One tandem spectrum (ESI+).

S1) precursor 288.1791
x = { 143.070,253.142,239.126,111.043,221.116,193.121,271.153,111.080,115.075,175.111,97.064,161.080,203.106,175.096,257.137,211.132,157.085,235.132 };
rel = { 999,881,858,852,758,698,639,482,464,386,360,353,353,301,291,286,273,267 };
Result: The ion is C14H26NO5+. Estimated probability 1.00. Retention time: 389 s.

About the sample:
Listed for the study as a whole: environmental samples, Synechococcus
Mass spectrometer: Q Exactive Plus
Preparation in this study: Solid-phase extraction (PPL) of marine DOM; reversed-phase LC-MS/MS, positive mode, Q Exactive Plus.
Sample: material: marine dissolved organic matter mixed with algal extract; method: positive mode MS2, Q Exactive Plus
Study: DOM Inter-Laboratory-LCMS-2021-Lab030
Keywords: DOM, Interlab study
